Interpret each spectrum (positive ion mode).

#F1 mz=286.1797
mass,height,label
53.040,2,
56.058,2,
57.033,4,C3H5O+
57.070,2,
67.055,3,C5H7+
70.066,3,C4H8N+
85.064,2,
109.101,3,C8H13+ loss of C10H11NO2
117.057,6,C8H7N+•
121.048,2,
130.067,3,
144.045,6,C9H6NO+ loss of C9H18O
146.059,2,
159.069,8,
160.075,14,
172.077,51,C11H10NO+ loss of C7H14O
173.079,7,
286.180,100,C18H24NO2+ precursor
Result: Ion C18H24NO2+, likely [M+H]+ of C18H23NO2; structure open. Class: Quinolines and derivatives. Observed at 12.1 min.
Ranked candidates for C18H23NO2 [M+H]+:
CCCCCC(=O)CCCc1cc(=O)c2ccccc2[nH]1 (in silico) 0.08
3-methyl-2-octanoyl-1H-quinolin-4-one, CCCCCCCC(=O)c1[nH]c2ccccc2c(=O)c1C 0.05
CCCCCCC(=O)CCc1cc(=O)c2ccccc2[nH]1 (in silico) 0.03
not listed 0.84

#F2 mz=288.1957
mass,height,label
86.096,3,
108.043,3,
110.075,4,
116.061,3,
121.101,3,
130.066,25,C9H8N+ loss of C9H18O2
143.071,4,
147.065,8,
158.059,4,
159.068,35,C10H9NO+•
168.080,4,
172.075,10,C11H10NO+ loss of C7H16O
175.062,3,
183.067,6,
198.091,5,
270.186,100,C18H24NO+ loss of H2O
271.189,13,
288.196,51,C18H26NO2+ precursor
Result: The ion is C18H26NO2+. Observed at 11.7 min.

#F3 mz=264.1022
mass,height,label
70.065,11,
77.038,14,C6H5+ loss of C11H9NO2
91.054,55,C7H7+ loss of C10H7NO2
92.057,12,
105.070,45,C8H9+ loss of C9H5NO2
115.054,17,C9H7+ loss of C8H7NO2
117.070,24,C9H9+ loss of C8H5NO2
129.071,17,
155.086,13,C12H11+ loss of C5H3NO2
178.078,14,C14H10+•
189.069,12,C15H9+ loss of C2H5NO2
191.087,26,C15H11+ loss of C2H3NO2
202.078,14,C16H10+•
203.085,11,C16H11+ loss of CH3NO2
204.095,12,
218.110,13,
230.096,25,
246.092,100,C17H12NO+ loss of H2O
Result: Ion C17H14NO2+, likely [M+H]+ of C17H13NO2; structure open. Observed at 11.5 min.

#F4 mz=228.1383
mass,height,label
68.013,1,
91.053,1,
92.062,1,
120.045,2,C7H6NO+ loss of C8H12
130.066,9,C9H8N+ loss of C6H10O
131.070,1,
144.046,1,
146.060,1,
158.060,5,C10H8NO+ loss of C5H10
159.068,35,C10H9NO+•
160.073,4,
172.076,5,C11H10NO+ loss of C4H8
173.080,1,
183.068,4,
184.075,1,
198.091,2,C13H12NO+ loss of C2H6
199.097,1,
228.139,100,C15H18NO+ precursor
Result: The ion is C15H18NO+. Observed at 11.4 min.

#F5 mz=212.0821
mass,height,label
68.048,5,
70.065,11,
86.097,16,
98.061,4,
113.038,5,C9H5+ loss of C3H5N3O
140.049,52,C10H6N+ loss of C2H4N2O
141.053,7,
144.079,4,
155.154,3,
167.060,100,C11H7N2+ loss of CH3NO
168.064,7,
169.077,15,C11H9N2+ loss of HNCO
170.084,10,C11H10N2+•
183.150,10,
185.071,23,C11H9N2O+ loss of HCN
195.054,24,
198.080,5,
212.079,11,
Result: Ion C12H10N3O+, likely [M+H]+ of C12H9N3O; structure open. Observed at 11.4 min.

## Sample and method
Organism or sample type: Pseudomonas aeruginosa
MS platform: timsTOF Pro
This injection: material: bacterial cell pellet; time: grown to OD600 about 2; strain: isolate MHH17704; method: reversed-phase C18 LC-MS, ESI positive, timsTOF Pro; extract: methanol; medium: LB medium
Dataset: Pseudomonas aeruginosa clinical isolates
Keywords: Pseudomonas aeruginosa
